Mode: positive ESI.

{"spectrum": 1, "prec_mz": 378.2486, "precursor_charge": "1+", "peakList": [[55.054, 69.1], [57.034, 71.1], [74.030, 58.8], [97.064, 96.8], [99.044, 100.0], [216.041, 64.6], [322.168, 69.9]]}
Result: The ion is C18H36NO7+. Confidence 0.97. Retention time: 813 s. Collision energy 30.
Peak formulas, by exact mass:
  55.054 C4H7+
  57.034 C3H5O+
  97.064 C6H9O+
  99.044 C5H7O2+

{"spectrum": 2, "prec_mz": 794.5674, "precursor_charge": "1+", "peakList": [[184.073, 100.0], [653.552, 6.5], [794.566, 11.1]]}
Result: The ion is C43H82NNaO8P+. Another ion of the same compound would help confirm this. Confidence 0.94. Retention time: 818 s. Collision energy 30.

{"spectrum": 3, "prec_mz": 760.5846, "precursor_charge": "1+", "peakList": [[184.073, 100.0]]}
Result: C42H83NO8P+; most likely C42H82NO8P as [M+H]+. No structure assigned. Confidence 0.94. Retention time: 820 s. Collision energy 30.
Peak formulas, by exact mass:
  184.073 C5H15NO4P+

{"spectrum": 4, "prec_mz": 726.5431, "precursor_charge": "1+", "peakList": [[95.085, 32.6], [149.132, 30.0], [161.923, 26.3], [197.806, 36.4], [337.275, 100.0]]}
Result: The ion is C41H77NO7P+. Confidence 0.94. Retention time: 811 s. Collision energy 30.
Peak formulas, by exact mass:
  95.085 C7H11+
  149.132 C11H17+
  337.275 C24H35N+•

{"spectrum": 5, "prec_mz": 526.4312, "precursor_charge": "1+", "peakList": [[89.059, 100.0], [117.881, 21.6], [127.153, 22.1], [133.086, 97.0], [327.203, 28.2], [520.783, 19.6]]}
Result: C27H60NO8+; most likely C27H56O8 as [M+NH4]+. No structure assigned. Confidence 0.96. Retention time: 817 s. Collision energy 30.
Structure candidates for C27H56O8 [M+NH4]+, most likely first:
  CCCCCCCCCCCCCOCCOCCOCCOCCOCCOCCOCCO (0.30)
  CC(C)CCCCCCCCCCOCCOCCOCCOCCOCCOCCOCCO (0.07)
  CCCCCCCCCCCC(C)OCCOCCOCCOCCOCCOCCOCCO (in silico) (0.04)
  none of these (0.59)

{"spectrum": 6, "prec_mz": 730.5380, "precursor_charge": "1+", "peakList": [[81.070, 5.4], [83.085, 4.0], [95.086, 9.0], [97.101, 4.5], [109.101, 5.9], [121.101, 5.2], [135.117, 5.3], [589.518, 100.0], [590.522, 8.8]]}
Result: phosphatidylethanolamine; PE 35:2; C40H76NO8P; [M+H]+. Retention time: 818 s. Collision energy 30.
Peak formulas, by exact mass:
  81.070 C6H9+
  83.085 C6H11+
  95.086 C7H11+
  97.101 C7H13+
  109.101 C8H13+
  121.101 C9H13+
  135.117 C10H15+
  589.518 C38H69O4+

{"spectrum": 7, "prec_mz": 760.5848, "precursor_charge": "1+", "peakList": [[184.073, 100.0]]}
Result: C42H83NO8P+; most likely C42H82NO8P as [M+H]+. No structure assigned. Confidence 0.94. Retention time: 814 s. Collision energy 30.
Peak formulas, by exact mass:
  184.073 C5H15NO4P+

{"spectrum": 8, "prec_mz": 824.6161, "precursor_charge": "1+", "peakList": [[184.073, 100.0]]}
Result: C47H87NO8P+; most likely C47H86NO8P as [M+H]+. No structure assigned. Confidence 0.99. Retention time: 812 s. Collision energy 30.
Peak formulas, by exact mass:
  184.073 C5H15NO4P+

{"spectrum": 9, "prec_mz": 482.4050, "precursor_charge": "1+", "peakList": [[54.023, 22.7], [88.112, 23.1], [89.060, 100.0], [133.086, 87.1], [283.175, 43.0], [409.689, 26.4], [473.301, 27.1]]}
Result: The ion is C25H56NO7+. Class: Organooxygen compounds. Confidence 0.98. Retention time: 819 s. Collision energy 30.
Peak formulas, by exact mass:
  283.175 C12H27O7+

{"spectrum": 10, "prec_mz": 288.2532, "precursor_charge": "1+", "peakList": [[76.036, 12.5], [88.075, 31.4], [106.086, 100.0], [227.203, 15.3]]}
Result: Lauryl diethanolamide, CCCCCCCCCCCC(=O)N(CCO)CCO or a close isomer (C16H33NO3, [M+H]+). Confidence 0.99. Retention time: 817 s. Collision energy 30.
Structure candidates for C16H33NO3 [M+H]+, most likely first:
  Lauryl diethanolamide, CCCCCCCCCCCC(=O)N(CCO)CCO (0.16)
  none of these (0.84)
Peak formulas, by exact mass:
  88.075 C4H10NO+
  106.086 C4H12NO2+

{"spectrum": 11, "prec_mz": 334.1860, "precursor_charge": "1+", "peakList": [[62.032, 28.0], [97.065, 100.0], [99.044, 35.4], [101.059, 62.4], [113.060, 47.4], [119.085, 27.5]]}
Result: Ion formula probably C15H28NO7+. Confidence 0.77. Retention time: 815 s. Collision energy 30.
Peak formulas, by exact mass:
  97.065 C6H9O+
  99.044 C5H7O2+
  101.059 C5H9O2+
  113.060 C6H9O2+
  119.085 C9H11+

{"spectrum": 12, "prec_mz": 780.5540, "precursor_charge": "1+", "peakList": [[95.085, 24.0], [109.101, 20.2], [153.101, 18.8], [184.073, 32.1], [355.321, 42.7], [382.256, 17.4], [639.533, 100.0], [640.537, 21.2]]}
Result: The ion is C44H79NO8P+. Confidence 1.00. Retention time: 815 s. Collision energy 30.
Peak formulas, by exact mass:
  95.085 C7H11+
  109.101 C8H13+
  184.073 C5H15NO4P+
  355.321 C22H43O3+
  639.533 C42H71O4+

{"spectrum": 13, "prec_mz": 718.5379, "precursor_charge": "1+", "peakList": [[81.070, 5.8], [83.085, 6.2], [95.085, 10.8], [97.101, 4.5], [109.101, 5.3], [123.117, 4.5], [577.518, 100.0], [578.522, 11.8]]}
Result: PE 34:1, C39H76NO8P, [M+H]+; phosphatidylethanolamine by its class-specific fragments. Retention time: 817 s. Collision energy 30.
Peak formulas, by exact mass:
  81.070 C6H9+
  83.085 C6H11+
  95.085 C7H11+
  97.101 C7H13+
  109.101 C8H13+
  123.117 C9H15+
  577.518 C37H69O4+

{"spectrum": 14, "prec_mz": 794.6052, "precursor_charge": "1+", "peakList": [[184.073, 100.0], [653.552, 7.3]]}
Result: C46H85NO7P+; most likely C46H84NO7P as [M+H]+. No structure assigned. Confidence 0.95. Retention time: 817 s. Collision energy 30.
Peak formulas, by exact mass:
  184.073 C5H15NO4P+

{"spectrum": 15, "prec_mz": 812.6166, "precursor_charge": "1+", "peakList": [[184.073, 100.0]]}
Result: [M+H]+ of PC 38:3, C46H86NO8P. Confidence 0.96. Retention time: 814 s. Collision energy 30.
Peak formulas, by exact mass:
  184.073 C5H15NO4P+

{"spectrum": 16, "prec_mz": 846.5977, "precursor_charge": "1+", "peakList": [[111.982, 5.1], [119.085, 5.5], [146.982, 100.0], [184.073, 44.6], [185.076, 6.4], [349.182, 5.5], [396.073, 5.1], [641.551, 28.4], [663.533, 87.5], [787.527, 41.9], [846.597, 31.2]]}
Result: Ion formula probably C47H86NNaO8P+. Retention time: 814 s. Collision energy 30.
Peak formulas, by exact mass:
  119.085 C9H11+
  146.982 C2H5NaO4P+
  641.551 C42H73O4+
  846.597 precursor

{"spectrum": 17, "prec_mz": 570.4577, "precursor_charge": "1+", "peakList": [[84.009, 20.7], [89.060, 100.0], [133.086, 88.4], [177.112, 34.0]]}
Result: C29H64NO9+; most likely C29H60O9 as [M+NH4]+. No structure assigned. Confidence 0.94. Retention time: 811 s. Collision energy 30.
Structure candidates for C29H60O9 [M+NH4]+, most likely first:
  CCCCCCCCCCCC(C)OCCOCCOCCOCCOCCOCCOCCOCCO (0.26)
  CCCCCCCCCCCCCOCCOCCOCCOCCOCCOCCOCCOCCO (0.14)
  CCCCCCCCCCC(CC)OCCOCCOCCOCCOCCOCCOCCOCCO (in silico) (0.04)
  CCCCCCC(CCCCCC)OCCOCCOCCOCCOCCOCCOCCOCCO (in silico) (0.03)
  none of these (0.53)
Peak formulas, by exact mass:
  89.060 C4H9O2+
  133.086 C6H13O3+
  177.112 C8H17O4+

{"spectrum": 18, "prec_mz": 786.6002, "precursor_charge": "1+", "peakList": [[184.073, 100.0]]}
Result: The ion is C44H85NO8P+. Class: Glycerophospholipids. Confidence 1.00. Retention time: 815 s. Collision energy 30.
Peak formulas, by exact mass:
  184.073 C5H15NO4P+

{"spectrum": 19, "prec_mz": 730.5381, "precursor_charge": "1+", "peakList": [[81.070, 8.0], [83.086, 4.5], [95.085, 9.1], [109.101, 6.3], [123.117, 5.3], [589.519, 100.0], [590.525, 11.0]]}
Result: Fragments are those of a phosphatidylethanolamine. Mass fits PE 35:2, C40H76NO8P, as [M+H]+. Retention time: 812 s. Collision energy 30.
Peak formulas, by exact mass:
  81.070 C6H9+
  83.086 C6H11+
  95.085 C7H11+
  109.101 C8H13+
  123.117 C9H15+
  589.519 C38H69O4+

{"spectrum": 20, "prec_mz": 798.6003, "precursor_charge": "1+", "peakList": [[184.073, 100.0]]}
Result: Ion formula probably C45H85NO8P+. Retention time: 817 s. Collision energy 30.
Peak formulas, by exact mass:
  184.073 C5H15NO4P+

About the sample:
Source: Caenorhabditis elegans
Acquired on: Thermo Orbitrap ID-X Tribrid
Genotype: wild type
Material: whole worms (day 1 adults)
Time: day 1 adult
Method: positive mode lipidomics, C18
Medium: NGM plates with OP50, 51 mM NaCl
This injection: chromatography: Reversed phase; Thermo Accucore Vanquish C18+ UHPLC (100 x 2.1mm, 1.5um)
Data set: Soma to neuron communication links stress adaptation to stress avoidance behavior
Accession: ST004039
